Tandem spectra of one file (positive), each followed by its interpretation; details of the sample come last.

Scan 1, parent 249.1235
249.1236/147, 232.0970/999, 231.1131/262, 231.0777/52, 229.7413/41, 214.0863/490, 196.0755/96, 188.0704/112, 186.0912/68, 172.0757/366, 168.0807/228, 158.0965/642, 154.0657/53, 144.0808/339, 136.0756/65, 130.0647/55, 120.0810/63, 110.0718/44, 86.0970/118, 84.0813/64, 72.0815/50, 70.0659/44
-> Composition C13H17N2O3+; not identified further. Elutes at 1.0 min.
Possible structures for C13H16N2O3 [M+H]+ (probability): 2-amino-3-[2-(2-hydroxyethyl)-1H-indol-3-yl]propanoic acid, NC(Cc1c(CCO)[nH]c2ccccc12)C(=O)O (0.20); other (0.80)
Assigned peaks: 70.0659: C4H8N+; 72.0815: C4H10N+; 84.0813: C5H10N+; 86.0970: C5H12N+; 120.0810: C8H10N+; 130.0647: C9H8N+; 136.0756: C8H10NO+; 144.0808: C10H10N+; 154.0657: C11H8N+; 158.0965: C11H12N+; 168.0807: C12H10N+; 172.0757: C11H10NO+; 186.0912: C12H12NO+; 188.0704: C11H10NO2+; 196.0755: C13H10NO+; 214.0863: C13H12NO2+; 231.1131: C13H15N2O2+; 232.0970: C13H14NO3+; 249.1236: C13H17N2O3+ precursor

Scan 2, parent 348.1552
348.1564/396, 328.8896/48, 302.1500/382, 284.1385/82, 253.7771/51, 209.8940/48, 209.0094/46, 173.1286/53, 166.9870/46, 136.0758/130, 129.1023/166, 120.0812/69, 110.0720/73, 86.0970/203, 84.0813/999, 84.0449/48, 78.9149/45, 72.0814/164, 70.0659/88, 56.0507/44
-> Best ion formula, uncertain: C17H22N3O5+. Another ion of the same compound would help confirm this. Elutes at 1.1 min.
Assigned peaks: 70.0659: C4H8N+; 72.0814: C4H10N+; 84.0449: C4H6NO+; 84.0813: C5H10N+; 86.0970: C5H12N+; 110.0720: C5H8N3+; 120.0812: C8H10N+; 129.1023: C6H13N2O+; 136.0758: C8H10NO+; 173.1286: C8H17N2O2+; 302.1500: C16H20N3O3+; 348.1564: C17H22N3O5+ precursor

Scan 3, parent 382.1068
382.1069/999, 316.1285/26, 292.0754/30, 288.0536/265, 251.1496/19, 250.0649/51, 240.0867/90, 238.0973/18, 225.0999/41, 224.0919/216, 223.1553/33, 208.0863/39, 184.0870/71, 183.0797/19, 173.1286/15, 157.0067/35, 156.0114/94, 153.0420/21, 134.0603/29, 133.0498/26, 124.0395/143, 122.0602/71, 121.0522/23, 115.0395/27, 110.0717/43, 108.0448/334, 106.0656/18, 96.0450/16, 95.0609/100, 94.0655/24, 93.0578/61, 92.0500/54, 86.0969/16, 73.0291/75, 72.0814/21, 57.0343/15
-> Likely formula C16H19N3O6S ([M+H]+, ion C16H20N3O6S+). Likely class: Benzene and substituted derivatives. Elutes at 1.1 min.
Possible structures for C16H19N3O6S [M+H]+ (probability): O=S(=O)(Nc1ccccn1)c1ccc(NC2OCC(O)C(O)C2O)cc1 (in silico) (0.22); O=S(=O)(Nc1ccccn1)c1ccc(N=CC(O)C(O)C(O)CO)cc1 (0.05); other (0.73)
Assigned peaks: 57.0343: C3H5O+; 72.0814: C4H10N+; 73.0291: C3H5O2+; 86.0969: C5H12N+; 92.0500: C6H6N+; 93.0578: C6H7N+•; 94.0655: C6H8N+; 95.0609: C5H7N2+; 96.0450: C5H6NO+; 106.0656: C7H8N+; 108.0448: C6H6NO+; 110.0717: C5H8N3+; 115.0395: C5H7O3+; 122.0602: C7H8NO+; 124.0395: C6H6NO2+; 133.0498: C5H9O4+; 134.0603: C8H8NO+; 156.0114: C6H6NO2S+; 157.0067: C5H5N2O2S+; 184.0870: C11H10N3+; 224.0919: C11H14NO4+; 225.0999: C11H15NO4+•; 238.0973: C14H12N3O+; 240.0867: C11H14NO5+; 250.0649: C11H12N3O2S+; 288.0536: C11H14NO6S+; 292.0754: C13H14N3O3S+; 382.1069: C16H20N3O6S+ precursor

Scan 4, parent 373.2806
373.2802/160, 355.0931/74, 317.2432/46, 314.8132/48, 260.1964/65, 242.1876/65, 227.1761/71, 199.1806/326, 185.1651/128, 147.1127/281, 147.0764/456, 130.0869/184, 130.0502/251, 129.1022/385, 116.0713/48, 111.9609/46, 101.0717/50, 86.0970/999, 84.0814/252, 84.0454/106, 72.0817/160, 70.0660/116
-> Level 3: C18H36N4O4 | [M+H]+ | isoleucylisoleucyllysine or isomer | CCC(C)C(N)C(=O)NC(C(=O)NC(CCCCN)C(=O)O)C(C)CC. Belongs to Organic Polymers > Polypeptides. Elutes at 1.1 min.
Assigned peaks: 70.0660: C4H8N+; 72.0817: C4H10N+; 84.0454: C4H6NO+; 84.0814: C5H10N+; 86.0970: C5H12N+; 116.0713: C5H10NO2+; 129.1022: C6H13N2O+; 130.0502: C5H8NO3+; 130.0869: C6H12NO2+; 147.1127: C6H15N2O2+; 199.1806: C11H23N2O+; 227.1761: C12H23N2O2+; 242.1876: C12H24N3O2+; 260.1964: C12H26N3O3+; 373.2802: C18H37N4O4+ precursor

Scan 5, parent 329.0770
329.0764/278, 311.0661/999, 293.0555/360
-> Likely formula C16H12N2O6 ([M+H]+, ion C16H13N2O6+). Elutes at 1.1 min.
Possible structures for C16H12N2O6 [M+H]+ (probability): Actinocin, Cc1c2oc3c(C)ccc(C(=O)O)c3nc-2c(C(=O)O)c(N)c1=O (0.25); O=C(O)c1cccc(N=CC=Nc2cccc(C(=O)O)c2O)c1O (0.08); O=C(O)c1cc(N=CC=Nc2ccc(O)c(C(=O)O)c2)ccc1O (0.06); O=C(O)c1ccc(N=CC=Nc2ccc(C(=O)O)c(O)c2)cc1O (0.04); other (0.57)
Assigned peaks: 293.0555: C16H9N2O4+; 311.0661: C16H11N2O5+; 329.0764: C16H13N2O6+ precursor

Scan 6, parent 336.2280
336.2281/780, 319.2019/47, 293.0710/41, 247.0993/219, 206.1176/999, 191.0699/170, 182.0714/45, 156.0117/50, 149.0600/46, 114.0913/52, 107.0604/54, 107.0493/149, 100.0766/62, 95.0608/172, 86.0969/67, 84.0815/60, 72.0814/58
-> Likely formula C18H29N3O3 ([M+H]+, ion C18H30N3O3+). Likely class: Phenols. Elutes at 1.1 min.
Possible structures for C18H29N3O3 [M+H]+ (probability): CC(=O)NCCCCNCCCNC(=O)CCc1ccc(O)cc1 (in silico) (0.20); CC(=O)NCCCNCCCCNC(=O)CCc1ccc(O)cc1 (in silico) (0.03); other (0.77)
Assigned peaks: 72.0814: C4H10N+; 84.0815: C5H10N+; 86.0969: C5H12N+; 95.0608: C5H7N2+; 100.0766: C5H10NO+; 107.0493: C7H7O+; 107.0604: C6H7N2+; 114.0913: C6H12NO+; 149.0600: C9H9O2+; 182.0714: C11H8N3+; 191.0699: C11H11O3+; 206.1176: C12H16NO2+; 319.2019: C18H27N2O3+; 336.2281: C18H30N3O3+ precursor

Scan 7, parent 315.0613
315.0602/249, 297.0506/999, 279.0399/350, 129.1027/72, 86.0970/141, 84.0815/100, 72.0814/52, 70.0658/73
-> Likely formula C15H10N2O6 ([M+H]+, ion C15H11N2O6+). Elutes at 1.2 min.
Assigned peaks: 297.0506: C15H9N2O5+; 315.0602: C15H11N2O6+ precursor

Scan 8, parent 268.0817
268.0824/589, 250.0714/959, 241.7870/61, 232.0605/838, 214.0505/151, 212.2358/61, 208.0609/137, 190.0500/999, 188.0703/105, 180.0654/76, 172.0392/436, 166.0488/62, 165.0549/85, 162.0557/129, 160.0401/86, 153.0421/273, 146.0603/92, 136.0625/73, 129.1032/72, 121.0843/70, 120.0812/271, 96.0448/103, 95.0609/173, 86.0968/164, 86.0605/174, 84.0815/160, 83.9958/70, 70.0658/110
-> Likely formula C12H13NO6 ([M+H]+, ion C12H14NO6+). Elutes at 1.3 min.
Assigned peaks: 70.0658: C4H8N+; 84.0815: C5H10N+; 86.0605: C4H8NO+; 96.0448: C5H6NO+; 120.0812: C8H10N+; 146.0603: C9H8NO+; 153.0421: C7H7NO3+•; 160.0401: C9H6NO2+; 162.0557: C9H8NO2+; 165.0549: C9H9O3+; 172.0392: C10H6NO2+; 180.0654: C9H10NO3+; 188.0703: C11H10NO2+; 190.0500: C10H8NO3+; 208.0609: C10H10NO4+; 214.0505: C12H8NO3+; 232.0605: C12H10NO4+; 250.0714: C12H12NO5+; 268.0824: C12H14NO6+ precursor

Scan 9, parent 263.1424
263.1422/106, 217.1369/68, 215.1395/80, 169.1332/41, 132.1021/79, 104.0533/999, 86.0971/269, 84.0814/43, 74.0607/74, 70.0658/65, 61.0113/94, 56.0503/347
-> Likely formula C11H22N2O3S ([M+H]+, ion C11H23N2O3S+). Likely class: Carboxylic acids and derivatives. Elutes at 1.3 min.
Possible structures for C11H22N2O3S [M+H]+ (probability): methionylisoleucine, CCC(C)C(NC(=O)C(N)CCSC)C(=O)O (0.30); Met-Leu, CSCCC(N)C(=O)NC(CC(C)C)C(=O)O (0.17); other (0.53)
Assigned peaks: 56.0503: C3H6N+; 61.0113: C2H5S+; 70.0658: C4H8N+; 74.0607: C3H8NO+; 84.0814: C5H10N+; 86.0971: C5H12N+; 104.0533: C4H10NS+; 132.1021: C6H14NO2+; 169.1332: C9H17N2O+; 215.1395: C10H19N2O3+; 217.1369: C10H21N2OS+; 263.1422: C11H23N2O3S+ precursor

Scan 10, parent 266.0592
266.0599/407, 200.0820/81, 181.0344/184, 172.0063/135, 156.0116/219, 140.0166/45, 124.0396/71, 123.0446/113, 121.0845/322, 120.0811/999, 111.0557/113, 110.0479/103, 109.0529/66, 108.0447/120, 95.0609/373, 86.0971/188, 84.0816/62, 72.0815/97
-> Likely formula C11H11N3O3S ([M+H]+, ion C11H12N3O3S+). Elutes at 1.3 min.
Assigned peaks: 95.0609: C5H7N2+; 108.0447: C6H6NO+; 110.0479: C5H6N2O+•; 111.0557: C5H7N2O+; 120.0811: C8H10N+; 123.0446: C7H7O2+; 124.0396: C6H6NO2+; 140.0166: C6H6NOS+; 156.0116: C6H6NO2S+; 172.0063: C6H6NO3S+; 200.0820: C11H10N3O+; 266.0599: C11H12N3O3S+ precursor

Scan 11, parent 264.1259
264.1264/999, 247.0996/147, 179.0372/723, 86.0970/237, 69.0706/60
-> Putatively Didesethyl Chloroquine (C14H18ClN3, [M+H]+): CC(CCCN)Nc1ccnc2cc(Cl)ccc12. Belongs to Quinolines and derivatives. Elutes at 1.5 min.
Assigned peaks: 69.0706: C5H9+; 86.0970: C5H12N+ (piece *C(C)CCCN); 179.0372: C9H8ClN2+ (piece *Nc1ccnc2cc(Cl)ccc12); 247.0996: C14H16ClN2+; 264.1264: C14H19ClN3+ precursor

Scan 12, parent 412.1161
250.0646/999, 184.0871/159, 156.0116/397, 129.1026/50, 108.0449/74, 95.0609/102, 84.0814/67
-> Likely formula C17H21N3O7S ([M+H]+, ion C17H22N3O7S+). Elutes at 1.7 min.
Possible structures for C17H21N3O7S [M+H]+ (probability): O=S(=O)(Nc1ccccn1)c1ccc(NC2OC(CO)C(O)C(O)C2O)cc1 (0.25); Nc1ccc(S(=O)(=O)N(c2ccccn2)C2OC(CO)C(O)C(O)C2O)cc1 (in silico) (0.05); other (0.70)
Assigned peaks: 84.0814: C5H10N+; 95.0609: C5H7N2+; 108.0449: C6H6NO+; 129.1026: C6H13N2O+; 156.0116: C6H6NO2S+; 184.0871: C11H10N3+; 250.0646: C11H12N3O2S+

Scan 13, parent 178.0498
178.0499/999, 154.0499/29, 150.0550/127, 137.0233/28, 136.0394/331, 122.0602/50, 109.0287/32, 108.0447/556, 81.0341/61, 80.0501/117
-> Composition C9H8NO3+; not identified further. Likely class: Benzene and substituted derivatives. Elutes at 1.8 min.
Assigned peaks: 80.0501: C5H6N+; 81.0341: C5H5O+; 108.0447: C6H6NO+; 109.0287: C6H5O2+; 122.0602: C7H8NO+; 136.0394: C7H6NO2+; 137.0233: C7H5O3+; 150.0550: C8H8NO2+; 178.0499: C9H8NO3+ precursor

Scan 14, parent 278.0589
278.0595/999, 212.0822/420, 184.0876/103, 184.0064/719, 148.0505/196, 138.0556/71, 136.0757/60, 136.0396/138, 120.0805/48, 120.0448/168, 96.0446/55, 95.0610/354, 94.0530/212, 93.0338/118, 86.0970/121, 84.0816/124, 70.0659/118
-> Likely formula C12H11N3O3S ([M+H]+, ion C12H12N3O3S+). Likely class: Benzene and substituted derivatives. Elutes at 1.9 min.
Possible structures for C12H11N3O3S [M+H]+ (probability): N-[4-(pyridin-2-ylsulfamoyl)phenyl]formamide, O=CNc1ccc(S(=O)(=O)Nc2ccccn2)cc1 (in silico) (0.21); other (0.79)
Assigned peaks: 70.0659: C4H8N+; 93.0338: C6H5O+; 94.0530: C5H6N2+•; 95.0610: C5H7N2+; 96.0446: C5H6NO+; 120.0448: C7H6NO+; 120.0805: C8H10N+; 136.0396: C7H6NO2+; 136.0757: C8H10NO+; 138.0556: C7H8NO2+; 148.0505: C7H6N3O+; 184.0064: C7H6NO3S+; 184.0876: C11H10N3+; 212.0822: C12H10N3O+; 278.0595: C12H12N3O3S+ precursor

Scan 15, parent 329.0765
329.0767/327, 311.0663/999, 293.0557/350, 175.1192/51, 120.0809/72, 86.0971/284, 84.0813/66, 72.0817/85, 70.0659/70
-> Composition C16H13N2O6+; not identified further. Elutes at 1.9 min.
Assigned peaks: 293.0557: C16H9N2O4+; 311.0663: C16H11N2O5+; 329.0767: C16H13N2O6+ precursor

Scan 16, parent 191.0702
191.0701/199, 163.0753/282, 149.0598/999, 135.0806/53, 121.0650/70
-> Composition C11H11O3+; not identified further. Elutes at 1.9 min.
Assigned peaks: 121.0650: C8H9O+; 135.0806: C9H11O+; 149.0598: C9H9O2+; 163.0753: C10H11O2+; 191.0701: C11H11O3+ precursor

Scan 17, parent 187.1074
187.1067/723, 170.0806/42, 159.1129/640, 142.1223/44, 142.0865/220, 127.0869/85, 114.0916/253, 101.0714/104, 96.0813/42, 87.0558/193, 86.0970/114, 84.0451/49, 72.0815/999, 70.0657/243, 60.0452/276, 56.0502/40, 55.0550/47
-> Composition C8H15N2O3+; not identified further. Likely class: Carboxylic acids and derivatives. Elutes at 1.9 min.
Assigned peaks: 55.0550: C4H7+; 56.0502: C3H6N+; 60.0452: C2H6NO+; 70.0657: C4H8N+; 72.0815: C4H10N+; 84.0451: C4H6NO+; 86.0970: C5H12N+; 87.0558: C3H7N2O+; 96.0813: C6H10N+; 101.0714: C4H9N2O+; 114.0916: C6H12NO+; 127.0869: C6H11N2O+; 142.0865: C7H12NO2+; 159.1129: C7H15N2O2+; 170.0806: C8H12NO3+; 187.1067: C8H15N2O3+ precursor

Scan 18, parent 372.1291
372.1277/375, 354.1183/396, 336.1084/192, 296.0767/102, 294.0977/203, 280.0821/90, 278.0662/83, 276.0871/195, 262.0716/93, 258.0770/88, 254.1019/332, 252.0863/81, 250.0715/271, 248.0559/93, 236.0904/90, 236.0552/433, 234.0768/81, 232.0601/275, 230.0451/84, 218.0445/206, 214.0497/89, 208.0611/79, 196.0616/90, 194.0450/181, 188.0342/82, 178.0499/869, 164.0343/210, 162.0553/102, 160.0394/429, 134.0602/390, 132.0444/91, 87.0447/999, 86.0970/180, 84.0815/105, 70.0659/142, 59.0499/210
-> Likely formula C16H21NO9 ([M+H]+, ion C16H22NO9+). Elutes at 2.0 min.
Assigned peaks: 59.0499: C3H7O+; 70.0659: C4H8N+; 84.0815: C5H10N+; 86.0970: C5H12N+; 87.0447: C4H7O2+; 132.0444: C8H6NO+; 134.0602: C8H8NO+; 160.0394: C9H6NO2+; 162.0553: C9H8NO2+; 164.0343: C8H6NO3+; 178.0499: C9H8NO3+; 188.0342: C10H6NO3+; 194.0450: C9H8NO4+; 196.0616: C9H10NO4+; 208.0611: C10H10NO4+; 234.0768: C12H12NO4+; 236.0552: C11H10NO5+; 250.0715: C12H12NO5+; 252.0863: C12H14NO5+; 254.1019: C12H16NO5+; 258.0770: C14H12NO4+; 262.0716: C13H12NO5+; 276.0871: C14H14NO5+; 278.0662: C13H12NO6+; 280.0821: C13H14NO6+; 294.0977: C14H16NO6+; 296.0767: C13H14NO7+; 336.1084: C16H18NO7+; 354.1183: C16H20NO8+; 372.1277: C16H22NO9+ precursor

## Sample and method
Organism or sample type: Homo sapiens
Acquired on: Q Exactive
This injection: clinical group: rheumatoid arthritis; treatment: anti-inflammatory diet; method: C18 reverse phase, ESI positive, Q Exactive; extract: methanol-water (1:1); material: feces; time: visit T2
Study: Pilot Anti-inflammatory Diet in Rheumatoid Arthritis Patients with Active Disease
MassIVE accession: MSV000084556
